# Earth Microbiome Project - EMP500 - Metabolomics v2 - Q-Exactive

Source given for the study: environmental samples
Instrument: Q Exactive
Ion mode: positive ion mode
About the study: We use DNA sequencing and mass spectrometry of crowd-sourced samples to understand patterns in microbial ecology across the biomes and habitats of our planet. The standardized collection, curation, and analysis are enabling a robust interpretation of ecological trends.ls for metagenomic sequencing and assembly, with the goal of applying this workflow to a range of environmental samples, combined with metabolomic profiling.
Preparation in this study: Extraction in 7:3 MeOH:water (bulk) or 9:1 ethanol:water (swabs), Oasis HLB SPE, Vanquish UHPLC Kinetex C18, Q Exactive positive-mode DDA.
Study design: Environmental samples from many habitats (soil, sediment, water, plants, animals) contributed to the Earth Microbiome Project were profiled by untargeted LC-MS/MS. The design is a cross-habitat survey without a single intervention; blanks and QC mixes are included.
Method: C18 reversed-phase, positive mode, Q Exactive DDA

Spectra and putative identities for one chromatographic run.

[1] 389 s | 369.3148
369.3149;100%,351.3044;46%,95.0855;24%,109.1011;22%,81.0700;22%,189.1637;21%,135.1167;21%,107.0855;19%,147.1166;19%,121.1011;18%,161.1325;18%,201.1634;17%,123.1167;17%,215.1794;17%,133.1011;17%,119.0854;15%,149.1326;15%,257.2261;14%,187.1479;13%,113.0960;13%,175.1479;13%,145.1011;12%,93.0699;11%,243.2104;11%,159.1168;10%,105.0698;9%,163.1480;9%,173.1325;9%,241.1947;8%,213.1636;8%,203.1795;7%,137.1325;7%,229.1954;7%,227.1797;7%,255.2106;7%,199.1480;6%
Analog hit: 22R-hydroxycholesterol (LMST01010086) | CC(C)CCC(O)C(C)C1CCC2C3CC=C4CC(O)CCC4(C)C3CCC12C | [M+H-H2O]+ | delta -16.0313 | -CH4. Ion formula C26H41O+. The link is tentative.
Peaks:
  m/z 81.0700 C6H9+
  m/z 93.0699 C7H9+
  m/z 95.0855 C7H11+
  m/z 105.0698 C8H9+
  m/z 107.0855 C8H11+
  m/z 109.1011 C8H13+
  m/z 119.0854 C9H11+
  m/z 123.1167 C9H15+
  m/z 135.1167 C10H15+
  m/z 145.1011 C11H13+
  m/z 147.1166 C11H15+
  m/z 149.1326 C11H17+
  m/z 159.1168 C12H15+
  m/z 161.1325 C12H17+
  m/z 163.1480 C12H19+
  m/z 173.1325 C13H17+
  m/z 175.1479 C13H19+
  m/z 187.1479 C14H19+
  m/z 189.1637 C14H21+
  m/z 199.1480 C15H19+
  m/z 201.1634 C15H21+
  m/z 203.1795 C15H23+
  m/z 213.1636 C16H21+
  m/z 215.1794 C16H23+
  m/z 227.1797 C17H23+
  m/z 241.1947 C18H25+
  m/z 255.2106 C19H27+
  m/z 257.2261 C19H29+
  m/z 351.3044 C26H39+ (loss of H2O)
  m/z 369.3149 precursor

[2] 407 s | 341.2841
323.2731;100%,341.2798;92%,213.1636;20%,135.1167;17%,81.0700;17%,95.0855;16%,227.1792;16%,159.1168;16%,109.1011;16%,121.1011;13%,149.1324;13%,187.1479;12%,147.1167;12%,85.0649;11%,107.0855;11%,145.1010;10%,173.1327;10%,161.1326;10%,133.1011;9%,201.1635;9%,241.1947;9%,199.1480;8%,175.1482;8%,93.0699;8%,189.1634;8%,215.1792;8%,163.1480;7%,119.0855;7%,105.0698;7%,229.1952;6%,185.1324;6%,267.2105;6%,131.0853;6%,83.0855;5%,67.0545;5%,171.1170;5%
Putatively Lithocholic acid (C24H40O3, [M+H-2H2O]+): C12CCC3C(CCC4(C)C(C(C)CCC(=O)O)CCC34)C1(C)CCC(O)C2. (Lipids and lipid-like molecules > Steroids and steroid derivatives).
Peaks:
  m/z 67.0545 C5H7+
  m/z 81.0700 C6H9+
  m/z 83.0855 C6H11+
  m/z 85.0649 C5H9O+
  m/z 93.0699 C7H9+
  m/z 95.0855 C7H11+
  m/z 105.0698 C8H9+
  m/z 107.0855 C8H11+
  m/z 109.1011 C8H13+
  m/z 119.0855 C9H11+
  m/z 131.0853 C10H11+
  m/z 135.1167 C10H15+
  m/z 145.1010 C11H13+
  m/z 147.1167 C11H15+
  m/z 149.1324 C11H17+
  m/z 159.1168 C12H15+
  m/z 161.1326 C12H17+
  m/z 163.1480 C12H19+
  m/z 171.1170 C13H15+
  m/z 173.1327 C13H17+
  m/z 175.1482 C13H19+
  m/z 185.1324 C14H17+
  m/z 187.1479 C14H19+
  m/z 189.1634 C14H21+
  m/z 199.1480 C15H19+
  m/z 201.1635 C15H21+
  m/z 213.1636 C16H21+
  m/z 215.1792 C16H23+
  m/z 227.1792 C17H23+
  m/z 229.1952 C17H25+
  m/z 241.1947 C18H25+
  m/z 267.2105 C20H27+ (loss of C4H10O)
  m/z 323.2731 C24H35+ (loss of H2O)
  m/z 341.2798 precursor

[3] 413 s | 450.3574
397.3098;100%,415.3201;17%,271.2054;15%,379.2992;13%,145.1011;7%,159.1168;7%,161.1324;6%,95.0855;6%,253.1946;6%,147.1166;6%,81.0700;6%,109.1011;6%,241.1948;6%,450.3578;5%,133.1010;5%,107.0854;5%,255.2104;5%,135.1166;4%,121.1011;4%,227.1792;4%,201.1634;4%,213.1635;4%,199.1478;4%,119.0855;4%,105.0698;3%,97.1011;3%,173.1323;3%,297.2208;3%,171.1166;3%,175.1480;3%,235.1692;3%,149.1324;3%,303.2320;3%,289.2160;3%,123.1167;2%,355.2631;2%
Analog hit: trihydroxycholestanoic acid | CC(CCCC(C)C1CCC2C3C(O)CC4CC(O)CCC4(C)C3CC(O)C12C)C(=O)O | [M+NH4]+ | delta -18.0106 | -H2O. That gives C27H48NO4+. The formula is firmer than the structure.
Peaks:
  m/z 81.0700 C6H9+
  m/z 95.0855 C7H11+
  m/z 97.1011 C7H13+
  m/z 105.0698 C8H9+
  m/z 107.0854 C8H11+
  m/z 109.1011 C8H13+
  m/z 119.0855 C9H11+
  m/z 123.1167 C9H15+
  m/z 135.1166 C10H15+
  m/z 145.1011 C11H13+
  m/z 147.1166 C11H15+
  m/z 159.1168 C12H15+
  m/z 161.1324 C12H17+
  m/z 171.1166 C13H15+
  m/z 173.1323 C13H17+
  m/z 199.1478 C15H19+
  m/z 201.1634 C15H21+
  m/z 213.1635 C16H21+
  m/z 227.1792 C17H23+
  m/z 235.1692 C15H23O2+
  m/z 241.1948 C18H25+
  m/z 289.2160 C19H29O2+
  m/z 303.2320 C20H31O2+
  m/z 379.2992 C27H39O+ (loss of H9NO3)
  m/z 397.3098 C27H41O2+ (loss of 2 H2O + NH3)
  m/z 415.3201 C27H43O3+ (loss of H2O + NH3)
  m/z 450.3578 precursor

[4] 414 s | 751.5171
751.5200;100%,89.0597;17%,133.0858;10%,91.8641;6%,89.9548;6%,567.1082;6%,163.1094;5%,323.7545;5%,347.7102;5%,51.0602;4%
C37H76NaO13+; most likely C37H76O13 as [M+Na]+. No structure assigned. Likely class: Organooxygen compounds. Another ion of the same compound would help confirm this. Estimated probability 0.91.
Peaks:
  m/z 89.0597 C4H9O2+
  m/z 751.5200 precursor

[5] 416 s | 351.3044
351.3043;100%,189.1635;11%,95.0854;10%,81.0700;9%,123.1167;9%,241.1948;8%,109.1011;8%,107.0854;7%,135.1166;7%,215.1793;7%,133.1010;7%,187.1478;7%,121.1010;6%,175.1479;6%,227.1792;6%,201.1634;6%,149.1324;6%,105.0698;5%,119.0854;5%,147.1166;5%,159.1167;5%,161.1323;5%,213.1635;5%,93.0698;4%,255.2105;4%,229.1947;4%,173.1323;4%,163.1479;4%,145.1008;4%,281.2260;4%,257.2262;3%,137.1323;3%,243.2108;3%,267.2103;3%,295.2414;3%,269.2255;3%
Tentative composition C26H39+. Estimated probability 0.74.
Peaks:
  m/z 81.0700 C6H9+
  m/z 93.0698 C7H9+
  m/z 95.0854 C7H11+
  m/z 105.0698 C8H9+
  m/z 107.0854 C8H11+
  m/z 109.1011 C8H13+
  m/z 119.0854 C9H11+
  m/z 123.1167 C9H15+
  m/z 135.1166 C10H15+
  m/z 137.1323 C10H17+
  m/z 145.1008 C11H13+
  m/z 147.1166 C11H15+
  m/z 149.1324 C11H17+
  m/z 159.1167 C12H15+
  m/z 161.1323 C12H17+
  m/z 163.1479 C12H19+
  m/z 173.1323 C13H17+
  m/z 175.1479 C13H19+
  m/z 187.1478 C14H19+
  m/z 189.1635 C14H21+
  m/z 201.1634 C15H21+
  m/z 213.1635 C16H21+
  m/z 215.1793 C16H23+
  m/z 227.1792 C17H23+
  m/z 229.1947 C17H25+
  m/z 241.1948 C18H25+
  m/z 243.2108 C18H27+
  m/z 255.2105 C19H27+ (loss of C7H12)
  m/z 257.2262 C19H29+ (loss of C7H10)
  m/z 267.2103 C20H27+ (loss of C6H12)
  m/z 269.2255 C20H29+ (loss of C6H10)
  m/z 281.2260 C21H29+ (loss of C5H10)
  m/z 295.2414 C22H31+ (loss of C4H8)
  m/z 351.3043 precursor

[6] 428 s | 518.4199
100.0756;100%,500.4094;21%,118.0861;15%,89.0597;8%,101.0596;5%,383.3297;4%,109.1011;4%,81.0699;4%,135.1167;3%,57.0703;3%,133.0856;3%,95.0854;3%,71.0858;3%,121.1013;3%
C32H56NO4+; most likely C32H55NO4 as [M+H]+. No structure assigned. Estimated probability 0.92.
Candidates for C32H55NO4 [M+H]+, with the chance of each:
  CC(CCCC(C)C1CCC2C3CCC4CC(O)CCC4(C)C3CCC12C)C(=O)NC(C(=O)O)C(C)C (in silico), p=0.14
  none of these, p=0.86
Peaks:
  m/z 100.0756 C5H10NO+
  m/z 101.0596 C5H9O2+
  m/z 118.0861 C5H12NO2+
  m/z 383.3297 C27H43O+
  m/z 500.4094 C32H54NO3+ (loss of H2O)

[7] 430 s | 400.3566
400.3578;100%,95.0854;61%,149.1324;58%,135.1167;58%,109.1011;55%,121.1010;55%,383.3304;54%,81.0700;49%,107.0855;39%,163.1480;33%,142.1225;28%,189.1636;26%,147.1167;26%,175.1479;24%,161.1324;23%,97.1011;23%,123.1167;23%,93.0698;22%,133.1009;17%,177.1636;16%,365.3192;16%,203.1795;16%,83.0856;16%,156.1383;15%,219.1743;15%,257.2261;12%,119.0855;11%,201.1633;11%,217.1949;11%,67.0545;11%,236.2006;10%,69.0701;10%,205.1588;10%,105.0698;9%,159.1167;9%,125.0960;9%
Tentative composition C27H46NO+. Likely class: Steroids and steroid derivatives. Estimated probability 0.80.
Peaks:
  m/z 67.0545 C5H7+
  m/z 69.0701 C5H9+
  m/z 81.0700 C6H9+
  m/z 83.0856 C6H11+
  m/z 93.0698 C7H9+
  m/z 95.0854 C7H11+
  m/z 97.1011 C7H13+
  m/z 105.0698 C8H9+
  m/z 107.0855 C8H11+
  m/z 109.1011 C8H13+
  m/z 119.0855 C9H11+
  m/z 123.1167 C9H15+
  m/z 125.0960 C8H13O+
  m/z 135.1167 C10H15+
  m/z 142.1225 C8H16NO+
  m/z 147.1167 C11H15+
  m/z 149.1324 C11H17+
  m/z 156.1383 C9H18NO+
  m/z 159.1167 C12H15+
  m/z 161.1324 C12H17+
  m/z 163.1480 C12H19+
  m/z 175.1479 C13H19+
  m/z 177.1636 C13H21+
  m/z 189.1636 C14H21+
  m/z 201.1633 C15H21+
  m/z 203.1795 C15H23+
  m/z 205.1588 C14H21O+
  m/z 217.1949 C16H25+
  m/z 219.1743 C15H23O+
  m/z 236.2006 C15H26NO+
  m/z 257.2261 C19H29+
  m/z 365.3192 C27H41+ (loss of H2O + NH3)
  m/z 383.3304 C27H43O+ (loss of NH3)
  m/z 400.3578 precursor

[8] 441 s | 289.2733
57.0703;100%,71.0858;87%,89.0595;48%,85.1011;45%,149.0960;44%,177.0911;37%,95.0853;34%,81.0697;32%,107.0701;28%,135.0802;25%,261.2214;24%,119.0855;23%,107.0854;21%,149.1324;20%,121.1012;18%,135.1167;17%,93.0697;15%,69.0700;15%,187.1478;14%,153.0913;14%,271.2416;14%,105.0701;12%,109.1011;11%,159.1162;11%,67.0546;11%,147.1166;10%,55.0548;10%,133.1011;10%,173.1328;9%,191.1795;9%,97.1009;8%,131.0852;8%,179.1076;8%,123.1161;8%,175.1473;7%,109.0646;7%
C17H37O3+; most likely C17H36O3 as [M+H]+. No structure assigned. Estimated probability 0.95.
Candidates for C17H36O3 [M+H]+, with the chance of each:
  2-(2-tridecoxyethoxy)ethanol, CCCCCCCCCCCCCOCCOCCO, p=0.30
  2-[2-(11-methyldodecoxy)ethoxy]ethanol, CC(C)CCCCCCCCCCOCCOCCO, p=0.04
  none of these, p=0.66
Peaks:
  m/z 55.0548 C4H7+
  m/z 57.0703 C4H9+
  m/z 67.0546 C5H7+
  m/z 69.0700 C5H9+
  m/z 71.0858 C5H11+
  m/z 81.0697 C6H9+
  m/z 85.1011 C6H13+
  m/z 93.0697 C7H9+
  m/z 95.0853 C7H11+
  m/z 97.1009 C7H13+
  m/z 107.0701 C4H11O3+
  m/z 107.0854 C8H11+
  m/z 109.1011 C8H13+
  m/z 123.1161 C9H15+
  m/z 135.1167 C10H15+
  m/z 149.1324 C11H17+
  m/z 191.1795 C14H23+ (loss of C3H14O3)

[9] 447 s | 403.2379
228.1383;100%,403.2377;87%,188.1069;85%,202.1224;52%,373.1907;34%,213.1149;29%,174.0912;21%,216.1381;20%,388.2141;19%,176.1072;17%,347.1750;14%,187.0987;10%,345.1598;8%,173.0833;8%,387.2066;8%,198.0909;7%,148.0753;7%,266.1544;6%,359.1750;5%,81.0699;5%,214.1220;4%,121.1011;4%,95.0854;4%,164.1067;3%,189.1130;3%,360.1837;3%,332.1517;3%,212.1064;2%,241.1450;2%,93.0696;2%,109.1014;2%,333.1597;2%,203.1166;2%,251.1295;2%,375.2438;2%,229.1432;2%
Tentative composition C26H31N2O2+. Estimated probability 0.88.
Peaks:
  m/z 81.0699 C6H9+
  m/z 95.0854 C7H11+
  m/z 148.0753 C9H10NO+
  m/z 174.0912 C11H12NO+
  m/z 176.1072 C11H14NO+
  m/z 188.1069 C12H14NO+
  m/z 198.0909 C13H12NO+
  m/z 202.1224 C13H16NO+
  m/z 213.1149 C14H15NO+•
  m/z 214.1220 C14H16NO+
  m/z 216.1381 C14H18NO+
  m/z 228.1383 C15H18NO+
  m/z 266.1544 C18H20NO+
  m/z 345.1598 C22H21N2O2+ (loss of C4H10)
  m/z 347.1750 C22H23N2O2+ (loss of C4H8)
  m/z 359.1750 C23H23N2O2+ (loss of C3H8)
  m/z 373.1907 C24H25N2O2+ (loss of C2H6)
  m/z 387.2066 C25H27N2O2+ (loss of CH4)
  m/z 388.2141 C25H28N2O2+•
  m/z 403.2377 precursor

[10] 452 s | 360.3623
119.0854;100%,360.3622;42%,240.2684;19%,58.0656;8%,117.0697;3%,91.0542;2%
The ion is C25H46N+. Likely class: Benzene and substituted derivatives. Estimated probability 1.00.
Peaks:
  m/z 58.0656 C3H8N+
  m/z 119.0854 C9H11+
  m/z 240.2684 C16H34N+
  m/z 360.3622 precursor

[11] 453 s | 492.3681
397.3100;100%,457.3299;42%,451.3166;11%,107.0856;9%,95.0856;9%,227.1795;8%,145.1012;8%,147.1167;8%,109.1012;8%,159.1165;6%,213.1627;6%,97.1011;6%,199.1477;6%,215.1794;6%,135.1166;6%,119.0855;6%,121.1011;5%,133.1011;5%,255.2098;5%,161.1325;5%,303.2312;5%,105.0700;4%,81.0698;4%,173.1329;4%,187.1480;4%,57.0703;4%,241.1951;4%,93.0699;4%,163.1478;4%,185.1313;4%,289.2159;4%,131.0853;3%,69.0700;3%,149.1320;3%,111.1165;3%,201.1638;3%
The ion is C29H50NO5+. Likely class: Steroids and steroid derivatives. Estimated probability 1.00.
Peaks:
  m/z 57.0703 C4H9+
  m/z 81.0698 C6H9+
  m/z 95.0856 C7H11+
  m/z 97.1011 C7H13+
  m/z 105.0700 C8H9+
  m/z 107.0856 C8H11+
  m/z 109.1012 C8H13+
  m/z 119.0855 C9H11+
  m/z 135.1166 C10H15+
  m/z 145.1012 C11H13+
  m/z 147.1167 C11H15+
  m/z 159.1165 C12H15+
  m/z 161.1325 C12H17+
  m/z 173.1329 C13H17+
  m/z 187.1480 C14H19+
  m/z 199.1477 C15H19+
  m/z 215.1794 C16H23+
  m/z 227.1795 C17H23+
  m/z 241.1951 C18H25+
  m/z 255.2098 C19H27+
  m/z 303.2312 C20H31O2+
  m/z 397.3100 C27H41O2+ (loss of C2H9NO3)
  m/z 457.3299 C29H45O4+ (loss of H2O + NH3)

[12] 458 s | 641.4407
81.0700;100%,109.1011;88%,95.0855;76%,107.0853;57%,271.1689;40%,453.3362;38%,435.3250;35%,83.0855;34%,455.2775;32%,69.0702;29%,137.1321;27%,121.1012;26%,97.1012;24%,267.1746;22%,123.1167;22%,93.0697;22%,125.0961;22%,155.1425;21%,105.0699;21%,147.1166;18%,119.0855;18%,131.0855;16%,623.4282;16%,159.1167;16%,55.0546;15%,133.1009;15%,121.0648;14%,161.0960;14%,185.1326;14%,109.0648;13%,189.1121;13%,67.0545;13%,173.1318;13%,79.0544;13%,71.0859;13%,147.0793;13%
The ion is C39H61O7+. Estimated probability 0.94.
Peaks:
  m/z 55.0546 C4H7+
  m/z 67.0545 C5H7+
  m/z 69.0702 C5H9+
  m/z 71.0859 C5H11+
  m/z 79.0544 C6H7+
  m/z 81.0700 C6H9+
  m/z 83.0855 C6H11+
  m/z 93.0697 C7H9+
  m/z 95.0855 C7H11+
  m/z 97.1012 C7H13+
  m/z 105.0699 C8H9+
  m/z 107.0853 C8H11+
  m/z 109.0648 C7H9O+
  m/z 109.1011 C8H13+
  m/z 119.0855 C9H11+
  m/z 121.0648 C8H9O+
  m/z 123.1167 C9H15+
  m/z 125.0961 C8H13O+
  m/z 131.0855 C10H11+
  m/z 137.1321 C10H17+
  m/z 147.1166 C11H15+
  m/z 155.1425 C10H19O+
  m/z 159.1167 C12H15+
  m/z 161.0960 C11H13O+
  m/z 173.1318 C13H17+
  m/z 185.1326 C14H17+
  m/z 189.1121 C9H17O4+
  m/z 267.1746 C19H23O+
  m/z 271.1689 C18H23O2+
  m/z 435.3250 C30H43O2+
  m/z 453.3362 C30H45O3+
  m/z 455.2775 C28H39O5+
  m/z 623.4282 C39H59O6+ (loss of H2O)
